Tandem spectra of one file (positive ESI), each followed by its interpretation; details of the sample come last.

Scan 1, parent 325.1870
<5%: m/z 97.0765 [C5H9N2+] 195.0657 [C10H11O4+ (loss of C5H14N4)] 156.1135 [C7H14N3O+ (loss of C8H11NO3)] 113.1076 163.0390
5-20%: m/z 308.1600 [C15H22N3O4+ (loss of NH3)] 265.1547 [C14H21N2O3+ (loss of CH4N2O)] 115.0869 [C5H11N2O+] 114.0917 [C6H12NO+]
20-50%: m/z 114.1029 [C5H12N3+] 266.1386 [C14H20NO4+ (loss of CH5N3)] 72.0816 [C4H10N+]
>50%: m/z 325.1870 [C15H25N4O4+ precursor] 153.0547 [C8H9O3+ (loss of C7H16N4O)]
Likely formula C15H24N4O4 ([M+H]+, ion C15H25N4O4+). Estimated probability 0.99. CE 27.5.

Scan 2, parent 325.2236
<5%: m/z 173.1397 [C7H17N4O+ (loss of C9H12O2)] 176.1187 [C10H14N3+ (loss of C6H15NO3)] 84.0814 [C5H10N+] 93.0704 [C7H9+] 72.0452 [C3H6NO+] 85.0291 [C4H5O2+] 84.0561 [C3H6N3+] 112.0507 [C4H6N3O+] 70.0658 [C4H8N+] 134.0964 152.1070 107.0860 156.1134 163.0389
5-20%: m/z 194.1291 [C10H16N3O+ (loss of C6H13NO2)] 143.1181 [C7H15N2O+ (loss of C9H14N2O2)] 289.2025 [C16H25N4O+ (loss of 2 H2O)] 197.1401 [C9H17N4O+ (loss of C7H12O2)] 72.0816 [C4H10N+]
20-50%: m/z 307.2128 [C16H27N4O2+ (loss of H2O)] 114.0917 [C6H12NO+]
>50%: m/z 325.2234 [C16H29N4O3+ precursor]
Likely formula C16H28N4O3 ([M+H]+, ion C16H29N4O3+). Estimated probability 0.83. CE 27.5.

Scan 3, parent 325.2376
5-20%: m/z 275.2002 [C18H27O2+ (loss of CH6O2)] 71.0864 [C5H11+] 81.0342 [C5H5O+] 107.0859 [C8H11+] 293.1811 307.2242 163.1118 [C11H15O+ (loss of C8H18O3)] 133.8925
20-50%: m/z 121.1016 [C9H13+] 97.1015 [C7H13+] 109.1018 [C8H13+] 55.0551 [C4H7+] 83.0863 [C6H11+] 95.0856 [C7H11+] 95.0498 [C6H7O+] 81.0708 [C6H9+]
>50%: m/z 293.2115 [C18H29O3+ (loss of CH4O)] 325.2374 [C19H33O4+ precursor]
Likely formula C19H32O4 ([M+H]+, ion C19H33O4+). Estimated probability 0.79. CE 27.5.

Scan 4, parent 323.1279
<5%: m/z 245.0962 291.0690 105.0705 292.1098 258.0670 220.0895 277.0059 277.0867
5-20%: m/z 137.0597 [C8H9O2+ (loss of C12H10O2)] 248.0823 203.0860 [C16H11+ (loss of C4H8O4)] 133.0648 [C9H9O+ (loss of C11H10O3)] 199.0754 [C13H11O2+ (loss of C7H8O2)] 232.0884
20-50%: m/z 231.0807 [C17H11O+ (loss of C3H8O3)] 259.0752 [C18H11O2+ (loss of C2H8O2)] 260.0835 [C18H12O2+•] 263.1066 [C18H15O2+ (loss of C2H4O2)] 276.0783 [C18H12O3+•]
>50%: m/z 291.1018 [C19H15O3+ (loss of CH4O)] 323.1280 [C20H19O4+ precursor] 161.0598 [C10H9O2+ (loss of C10H10O2)]
Composition C20H19O4+; not identified further. Estimated probability 1.00. CE 27.5.

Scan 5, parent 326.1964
<5%: m/z 280.2272 93.0706 [C7H9+] 177.0920 109.1019 69.0708 72.0816
5-20%: m/z 266.1751 [C15H24NO3+ (loss of C2H4O2)] 59.0501 [C3H7O+] 163.0392 [C9H7O3+ (loss of C8H21NO2)] 262.1802 [C16H24NO2+ (loss of CH2O2 + H2O)] 280.1910 [C16H26NO3+ (loss of CH2O2)] 220.1695 [C14H22NO+ (loss of C3H6O4)] 121.1018 [C9H13+]
20-50%: m/z 326.1963 [C17H28NO5+ precursor] 132.1022 [C6H14NO2+ (loss of C11H14O3)] 149.0963 [C10H13O+ (loss of C7H15NO4)] 308.1857 [C17H26NO4+ (loss of H2O)] 107.0860 [C8H11+]
>50%: m/z 86.0971 [C5H12N+] 135.0807 [C9H11O+ (loss of C8H17NO4)]
Composition C17H28NO5+; not identified further. Estimated probability 1.00. CE 27.5.

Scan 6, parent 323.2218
5-20%: m/z 258.9968 81.0704 [C6H9+] 67.0551 [C5H7+] 93.0706 [C7H9+] 323.2204 [C19H31O4+ precursor] 273.1866 57.0345 [C3H5O+] 277.0075 135.0804 [C9H11O+ (loss of C10H20O3)] 305.2109 [C19H29O3+ (loss of H2O)] 98.9759 227.1277 [C12H19O4+ (loss of C7H12)] 105.0706 [C8H9+] 131.0864 [C10H11+ (loss of C9H20O4)] 121.1012 [C9H13+] 163.1114 [C11H15O+ (loss of C8H16O3)] 181.1228 [C11H17O2+ (loss of C8H14O2)]
20-50%: m/z 109.0653 [C7H9O+] 95.0498 [C6H7O+] 85.0656 [C5H9O+]
>50%: m/z 113.0601 [C6H9O2+] 291.1958 [C18H27O3+ (loss of CH4O)]
Likely formula C19H30O4 ([M+H]+, ion C19H31O4+). Estimated probability 0.70. CE 27.5.

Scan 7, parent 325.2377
5-20%: m/z 107.0863 [C8H11+] 79.0550 [C6H7+] 165.1275 [C11H17O+ (loss of C8H16O3)] 307.2283 [C19H31O3+ (loss of H2O)] 81.0343 [C5H5O+] 135.1172 [C10H15+ (loss of C9H18O4)] 93.0705 [C7H9+] 99.0811 [C6H11O+] 111.0445 [C6H7O2+] 109.1018 [C8H13+]
20-50%: m/z 95.0497 [C6H7O+] 163.1120 [C11H15O+ (loss of C8H18O3)] 97.1018 [C7H13+] 83.0864 [C6H11+] 55.0552 [C4H7+] 81.0707 [C6H9+] 125.0964 [C8H13O+] 275.2011 [C18H27O2+ (loss of CH6O2)] 67.0552 [C5H7+] 71.0863 [C5H11+]
>50%: m/z 293.2113 [C18H29O3+ (loss of CH4O)] 325.2369 [C19H33O4+ precursor]
Composition C19H33O4+; not identified further. Estimated probability 1.00. CE 27.5.

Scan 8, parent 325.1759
<5%: m/z 114.1029 70.0659 [C4H8N+] 131.1185 [C6H15N2O+ (loss of C10H10O4)] 289.1534 117.0338 147.0443 149.0599 248.1277
5-20%: m/z 163.0389 [C9H7O3+ (loss of C7H18N2O2)] 72.0816 [C4H10N+] 114.0915 [C6H12NO+] 113.1077 [C6H13N2+] 153.0543 [C8H9O3+ (loss of C8H16N2O2)]
20-50%: m/z 307.1651 [C16H23N2O4+ (loss of H2O)] 145.0285 [C9H5O2+ (loss of C7H20N2O3)]
>50%: m/z 177.0546 [C10H9O3+ (loss of C6H16N2O2)]
Tentative composition C16H25N2O5+. Estimated probability 0.64. CE 27.5.

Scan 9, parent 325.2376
<5%: m/z 55.0552 93.0706 107.0860 69.0707 81.0706 203.1280 83.0861 325.2368 [C19H33O4+ precursor] 67.0550 79.0548 121.0649 95.0860
5-20%: m/z 307.2270 [C19H31O3+ (loss of H2O)] 71.0864 [C5H11+] 99.0810 [C6H11O+] 97.1017 [C7H13+] 125.0966 [C8H13O+] 275.2003 [C18H27O2+ (loss of CH6O2)]
>50%: m/z 293.2111 [C18H29O3+ (loss of CH4O)]
Composition C19H33O4+; not identified further. Estimated probability 1.00. CE 27.5.

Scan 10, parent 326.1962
<5%: m/z 105.0704 [C8H9+] 81.0705 178.0869 317.1317
5-20%: m/z 132.1022 [C6H14NO2+ (loss of C11H14O3)] 262.1800 [C16H24NO2+ (loss of CH2O2 + H2O)] 184.1334 [C10H18NO2+ (loss of C7H10O3)] 202.1443 [C10H20NO3+ (loss of C7H8O2)] 326.1959 [C17H28NO5+ precursor] 166.1231 [C10H16NO+ (loss of C7H12O4)] 135.0805 [C9H11O+ (loss of C8H17NO4)]
20-50%: m/z 86.0971 [C5H12N+] 308.1863 [C17H26NO4+ (loss of H2O)]
>50%: m/z 149.0963 [C10H13O+ (loss of C7H15NO4)]
Composition C17H28NO5+; not identified further. Estimated probability 1.00. CE 27.5.

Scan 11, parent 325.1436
<5%: m/z 91.0548 [C7H7+] 141.0698 [C11H9+ (loss of C9H12O4)] 97.0287 [C5H5O2+] 109.0651 [C7H9O+] 79.0549 [C6H7+]
5-20%: m/z 85.0291 [C4H5O2+] 169.0648 [C12H9O+ (loss of C8H12O3)] 147.0806 [C10H11O+ (loss of C10H10O3)] 163.0751 [C10H11O2+ (loss of C10H10O2)] 131.0493 [C9H7O+ (loss of C11H14O3)] 201.0912 [C13H13O2+ (loss of C7H8O2)] 119.0859 [C9H11+] 69.0707 [C5H9+] 145.0497 [C6H9O4+ (loss of C14H12)] 189.0912 [C12H13O2+ (loss of C8H8O2)] 114.0918 127.0755 [C7H11O2+ (loss of C13H10O2)] 127.0394 [C6H7O3+ (loss of C14H14O)]
20-50%: m/z 81.0707 [C6H9+]
>50%: m/z 175.0754 [C11H11O2+ (loss of C9H10O2)] 325.1438 [C20H21O4+ precursor] 137.0599 [C8H9O2+ (loss of C12H12O2)]
Composition C20H21O4+; not identified further. Estimated probability 0.99. CE 27.5.
Possible structures for C20H22O5 [M+H-H2O]+ (probability): COc1cc(C=CCOCC=Cc2ccc(O)c(OC)c2)ccc1O: 10% | COc1cc(C2CCc3cc(C=CCO)cc(OC)c3O2)ccc1O: 5% | not listed: 85%

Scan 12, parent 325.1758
<5%: m/z 266.1385 [C14H20NO4+ (loss of C2H5NO)] 163.0389 289.1559 117.0335
5-20%: m/z 72.0816 [C4H10N+] 153.0547 [C8H9O3+ (loss of C8H16N2O2)] 113.1075 [C6H13N2+] 114.0915 [C6H12NO+] 114.1029 131.1180 [C6H15N2O+ (loss of C10H10O4)] 70.0659 [C4H8N+]
20-50%: m/z 307.1650 [C16H23N2O4+ (loss of H2O)] 145.0285 [C9H5O2+ (loss of C7H20N2O3)]
>50%: m/z 177.0546 [C10H9O3+ (loss of C6H16N2O2)]
Tentative composition C16H25N2O5+. Estimated probability 0.64. CE 27.5.

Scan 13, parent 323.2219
<5%: m/z 107.0497 [C7H7O+] 123.0808 [C8H11O+] 291.1945
5-20%: m/z 81.0706 [C6H9+] 83.0497 [C5H7O+] 277.0083 323.2202 [C19H31O4+ precursor] 105.0705 [C8H9+] 93.0702 [C7H9+] 258.9975 273.1849 [C18H25O2+ (loss of CH6O2)] 147.0808 [C10H11O+ (loss of C9H20O3)] 71.0500 [C4H7O+] 149.0600 [C9H9O2+ (loss of C10H22O2)] 79.0549 [C6H7+] 305.2124 [C19H29O3+ (loss of H2O)] 55.0551 [C4H7+] 67.0552 [C5H7+] 107.0863 [C8H11+] 98.9758 91.0547 [C7H7+]
>50%: m/z 163.1117 [C11H15O+ (loss of C8H16O3)]
Likely formula C19H30O4 ([M+H]+, ion C19H31O4+). Estimated probability 0.70. CE 27.5.

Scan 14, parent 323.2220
5-20%: m/z 93.0707 [C7H9+] 145.1015 [C11H13+ (loss of C8H18O4)] 67.0551 [C5H7+] 221.1734 153.1273 [C10H17O+ (loss of C9H14O3)] 95.0862 [C7H11+] 79.0549 [C6H7+] 181.1226 [C11H17O2+ (loss of C8H14O2)] 83.0497 [C5H7O+] 147.0806 [C10H11O+ (loss of C9H20O3)] 121.1016 [C9H13+] 273.1855 [C18H25O2+ (loss of CH6O2)] 111.0807 [C7H11O+] 291.1017 135.1172 [C10H15+ (loss of C9H16O4)] 105.0704 [C8H9+]
20-50%: m/z 81.0706 [C6H9+] 111.0445 [C6H7O2+] 119.0859 [C9H11+] 163.1121 [C11H15O+ (loss of C8H16O3)] 227.1278 [C12H19O4+ (loss of C7H12)]
>50%: m/z 291.1957 [C18H27O3+ (loss of CH4O)]
Composition C19H31O4+; not identified further. Estimated probability 0.97. CE 27.5.

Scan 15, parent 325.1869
<5%: m/z 97.0766 [C5H9N2+] 247.1442 [C14H19N2O2+ (loss of CH6N2O2)] 236.1278 [C13H18NO3+ (loss of C2H7N3O)] 149.0601 [C9H9O2+ (loss of C6H16N4O2)] 137.0601 [C8H9O2+ (loss of C7H16N4O2)] 145.0284 [C9H5O2+ (loss of C6H20N4O2)] 248.1288 [C14H18NO3+ (loss of CH7N3O)] 308.2053
5-20%: m/z 114.1030 [C5H12N3+] 72.0816 [C4H10N+] 126.1029 [C6H12N3+ (loss of C9H13NO4)] 262.1547 [C14H20N3O2+ (loss of CH5NO2)] 290.1498 [C15H20N3O3+ (loss of H2O + NH3)] 167.0702 [C9H11O3+ (loss of C6H14N4O)] 266.1388 [C14H20NO4+ (loss of CH5N3)] 115.0869 [C5H11N2O+] 98.0606 [C5H8NO+] 166.0864 [C9H12NO2+ (loss of C6H13N3O2)] 307.1762 [C15H23N4O3+ (loss of H2O)]
20-50%: m/z 177.0548 [C10H9O3+ (loss of C5H16N4O)] 157.1085 [C6H13N4O+ (loss of C9H12O3)]
>50%: m/z 325.1876 [C15H25N4O4+ precursor]
Likely formula C15H24N4O4 ([M+H]+, ion C15H25N4O4+). Estimated probability 0.93. CE 27.5.
Possible structures for C15H24N4O4 [M+H]+ (probability): COc1cc(C(O)CC(=O)NCCCCNC(=N)N)ccc1O (in silico): 19% | not listed: 81%

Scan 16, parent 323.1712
<5%: m/z 305.1134 146.0599 [C9H8NO+ (loss of C6H15N3O3)] 207.0650 [C11H11O4+ (loss of C4H12N4)] 60.0566 70.0661 [C4H8N+] 306.1431 86.0970 144.0808 84.0815 175.0388 157.1085 89.1080 174.0553
5-20%: m/z 72.0816 [C4H10N+] 114.1029 [C5H12N3+] 131.1293 [C5H15N4+ (loss of C10H8O4)] 147.0442 [C9H7O2+ (loss of C6H16N4O2)] 178.0264 145.0285 [C9H5O2+ (loss of C6H18N4O2)]
20-50%: m/z 177.0547 [C10H9O3+ (loss of C5H14N4O)]
>50%: m/z 193.0497 [C10H9O4+ (loss of C5H14N4)] 323.1703 [C15H23N4O4+ precursor]
Likely formula C15H22N4O4 ([M+H]+, ion C15H23N4O4+). Estimated probability 0.93. CE 27.5.

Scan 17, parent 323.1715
<5%: m/z 130.0978 [C5H12N3O+ (loss of C10H11NO3)] 250.1439 [C14H20NO3+ (loss of CH3N3O)] 70.0659 129.1138 101.0714 137.0599 138.1029 223.1196 117.0337 197.1404 305.1624
5-20%: m/z 114.0916 [C6H12NO+] 305.1967 72.0816 [C4H10N+] 182.0922 [C8H12N3O2+ (loss of C7H11NO2)] 193.0497 [C10H9O4+ (loss of C5H14N4)] 306.1455 [C15H20N3O4+ (loss of NH3)] 241.1301 [C10H17N4O3+ (loss of C5H6O)]
20-50%: m/z 323.1711 [C15H23N4O4+ precursor] 145.0284 [C9H5O2+ (loss of C6H18N4O2)]
>50%: m/z 177.0547 [C10H9O3+ (loss of C5H14N4O)]
Likely formula C15H22N4O4 ([M+H]+, ion C15H23N4O4+). Estimated probability 0.84. CE 27.5.
Possible structures for C15H22N4O4 [M+H]+ (probability): COc1cc(C=CC(=O)NCCC(O)CNC(=N)N)ccc1O (in silico): 7% | COc1cc(C=CC(=O)OC(CN)CCNC(=N)N)ccc1O (in silico): 3% | not listed: 90%

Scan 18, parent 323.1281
<5%: m/z 292.1089 258.9978 133.0654 [C9H9O+ (loss of C11H10O3)] 277.1294 232.0868 105.0704 [C8H9+]
5-20%: m/z 263.1080 [C18H15O2+ (loss of C2H4O2)] 260.0838 [C18H12O2+•] 308.1018 248.0828 [C17H12O2+•] 203.0856 [C16H11+ (loss of C4H8O4)] 137.0596 [C8H9O2+ (loss of C12H10O2)] 249.0912 [C17H13O2+ (loss of C3H6O2)] 199.0754 [C13H11O2+ (loss of C7H8O2)] 293.0803 277.0861 [C18H13O3+ (loss of C2H6O)]
20-50%: m/z 161.0596 [C10H9O2+ (loss of C10H10O2)] 231.0804 [C17H11O+ (loss of C3H8O3)] 259.0755 [C18H11O2+ (loss of C2H8O2)] 276.0775
>50%: m/z 323.1276 [C20H19O4+ precursor] 291.1016 [C19H15O3+ (loss of CH4O)]
Composition C20H19O4+; not identified further. Estimated probability 1.00. CE 27.5.

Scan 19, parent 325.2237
<5%: m/z 223.1556 [C11H19N4O+ (loss of C5H10O2)] 143.1183 [C7H15N2O+ (loss of C9H14N2O2)] 72.0450 [C3H6NO+] 93.0704 [C7H9+] 134.0968 [C9H12N+ (loss of C7H17N3O3)] 110.0716 [C5H8N3+] 209.1400 [C10H17N4O+ (loss of C6H12O2)] 212.1391 [C10H18N3O2+ (loss of C6H11NO)] 97.0402 138.1025 96.0560 70.0660
5-20%: m/z 307.2126 [C16H27N4O2+ (loss of H2O)] 197.1397 [C9H17N4O+ (loss of C7H12O2)] 176.1183 [C10H14N3+ (loss of C6H15NO3)] 194.1288 [C10H16N3O+ (loss of C6H13NO2)] 72.0816 [C4H10N+] 289.2029 [C16H25N4O+ (loss of 2 H2O)] 84.0815 [C5H10N+] 84.0563 [C3H6N3+]
20-50%: m/z 114.0918 [C6H12NO+]
>50%: m/z 325.2234 [C16H29N4O3+ precursor]
Likely formula C16H28N4O3 ([M+H]+, ion C16H29N4O3+). Estimated probability 0.81. CE 27.5.

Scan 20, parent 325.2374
5-20%: m/z 307.1909 85.0655 [C5H9O+] 79.0550 [C6H7+] 149.1321 [C11H17+ (loss of C8H16O4)] 135.1168 [C10H15+ (loss of C9H18O4)] 123.1165 [C9H15+] 55.0551 [C4H7+] 307.2260 57.0708 [C4H9+]
20-50%: m/z 95.0861 [C7H11+] 251.2006 [C16H27O2+ (loss of C3H6O2)] 81.0708 [C6H9+] 67.0551 [C5H7+] 93.0703 [C7H9+] 55.0187 [C3H3O+] 109.1015 [C8H13+] 69.0707 [C5H9+] 107.0861 [C8H11+] 121.1017 [C9H13+] 111.0810 [C7H11O+]
>50%: m/z 325.2375 [C19H33O4+ precursor] 97.0653 [C6H9O+]
Composition C19H33O4+; not identified further. Estimated probability 1.00. CE 27.5.

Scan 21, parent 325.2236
<5%: m/z 117.0705 [C9H9+] 105.0703 [C8H9+] 84.0815 [C5H10N+] 192.9948 113.1077 [C6H13N2+] 85.0290 [C4H5O2+] 93.0702 [C7H9+] 134.0964 [C9H12N+ (loss of C7H17N3O3)] 191.0161 170.1174 [C9H16NO2+ (loss of C7H13N3O)]
5-20%: m/z 153.0910 [C9H13O2+ (loss of C7H16N4O)] 114.0916 [C6H12NO+] 307.2131 [C16H27N4O2+ (loss of H2O)] 152.1070 [C9H14NO+ (loss of C7H15N3O2)] 79.0550 [C6H7+] 237.0214 156.1131 [C7H14N3O+ (loss of C9H15NO2)] 143.1180 [C7H15N2O+ (loss of C9H14N2O2)] 107.0860 [C8H11+]
20-50%: m/z 135.0806 [C9H11O+ (loss of C7H18N4O2)] 173.1396 [C7H17N4O+ (loss of C9H12O2)]
>50%: m/z 325.2233 [C16H29N4O3+ precursor]
Tentative composition C16H29N4O3+. Estimated probability 0.84. CE 27.5.

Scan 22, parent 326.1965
<5%: m/z 69.0709 [C5H9+] 151.1118 [C10H15O+ (loss of C7H13NO4)] 123.0807 [C8H11O+] 121.1019 83.0499 93.0705 194.1179 131.0856 290.1749
5-20%: m/z 195.1018 [C11H15O3+ (loss of C6H13NO2)] 107.0860 [C8H11+] 280.1911 [C16H26NO3+ (loss of CH2O2)] 153.0912 [C9H13O2+ (loss of C8H15NO3)] 177.0909 [C11H13O2+ (loss of C6H15NO3)] 67.0551 [C5H7+]
20-50%: m/z 135.0806 [C9H11O+ (loss of C8H17NO4)] 326.1966 [C17H28NO5+ precursor] 262.1803 [C16H24NO2+ (loss of CH2O2 + H2O)] 132.1021 [C6H14NO2+ (loss of C11H14O3)]
>50%: m/z 149.0963 [C10H13O+ (loss of C7H15NO4)] 86.0971 [C5H12N+] 308.1857 [C17H26NO4+ (loss of H2O)]
Likely formula C17H27NO5 ([M+H]+, ion C17H28NO5+). Estimated probability 0.93. CE 27.5.

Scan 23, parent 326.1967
<5%: m/z 69.0707 [C5H9+] 160.1123 [C11H14N+ (loss of C6H14O5)] 151.1120 [C10H15O+ (loss of C7H13NO4)] 133.1014 [C10H13+ (loss of C7H15NO5)]
5-20%: m/z 244.1695 [C16H22NO+ (loss of CH6O4)] 177.0913 [C11H13O2+ (loss of C6H15NO3)] 131.0857 [C10H11+ (loss of C7H17NO5)] 107.0859 [C8H11+] 290.1757 [C17H24NO3+ (loss of 2 H2O)] 195.1017 [C11H15O3+ (loss of C6H13NO2)] 121.1015 [C9H13+] 159.0804 [C11H11O+ (loss of C6H17NO4)] 72.0816 [C4H10N+] 110.0717 156.0770
20-50%: m/z 135.0807 [C9H11O+ (loss of C8H17NO4)] 326.1966 [C17H28NO5+ precursor] 262.1799 [C16H24NO2+ (loss of CH2O2 + H2O)] 132.1020 [C6H14NO2+ (loss of C11H14O3)]
>50%: m/z 149.0963 [C10H13O+ (loss of C7H15NO4)] 308.1856 [C17H26NO4+ (loss of H2O)] 86.0971 [C5H12N+]
Composition C17H28NO5+; not identified further. Estimated probability 1.00. CE 27.5.

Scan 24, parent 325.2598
<5%: m/z 79.0549 [C6H7+] 72.0813 [C4H10N+] 109.1017 [C8H13+] 95.0857 [C7H11+] 72.0452
5-20%: m/z 81.0707 [C6H9+] 307.2490 [C17H31N4O+ (loss of H2O)] 93.0706 [C7H9+] 107.0861 [C8H11+] 115.0870 [C5H11N2O+] 131.1182 [C6H15N2O+ (loss of C11H18N2O)] 135.1167 [C10H15+ (loss of C7H18N4O2)]
20-50%: m/z 114.0918 [C6H12NO+] 173.1398 [C7H17N4O+ (loss of C10H16O)] 156.1133 [C7H14N3O+ (loss of C10H19NO)] 113.1077 [C6H13N2+]
>50%: m/z 325.2599 [C17H33N4O2+ precursor]
Likely formula C17H32N4O2 ([M+H]+, ion C17H33N4O2+). Estimated probability 0.86. CE 27.5.

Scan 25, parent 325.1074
<5%: m/z 279.1022 [C18H15O3+ (loss of CH2O2)] 205.0649 [C15H9O+ (loss of C4H8O4)] 250.0628 [C16H10O3+•] 307.0963 [C19H15O4+ (loss of H2O)] 195.0811 [C14H11O+ (loss of C5H6O4)] 264.0776 247.0745
5-20%: m/z 253.0859 [C16H13O3+ (loss of C3H4O2)] 265.0859 [C17H13O3+ (loss of C2H4O2)] 293.0820 [C18H13O4+ (loss of CH4O)] 297.1117 [C18H17O4+ (loss of CO)] 239.0693 237.0913 [C16H13O2+ (loss of C3H4O3)] 236.0832 [C16H12O2+•] 219.0805 [C16H11O+ (loss of C3H6O4)] 171.0439 [C11H7O2+ (loss of C8H10O3)] 254.0932 223.0752 [C15H11O2+ (loss of C4H6O3)] 269.1176 [C17H17O3+ (loss of C2O2)] 282.0886 [C17H14O4+•]
20-50%: m/z 121.0287 [C7H5O2+]
>50%: m/z 325.1069 [C19H17O5+ precursor]
Composition C19H17O5+; not identified further. Estimated probability 1.00. CE 27.5.

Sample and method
Source given for the study: Selaginella moellendorffii
Acquired on: Q Exactive
Title: Reference metabolome of Selaginella moellendorffii, several tissues, redundant spectra removed
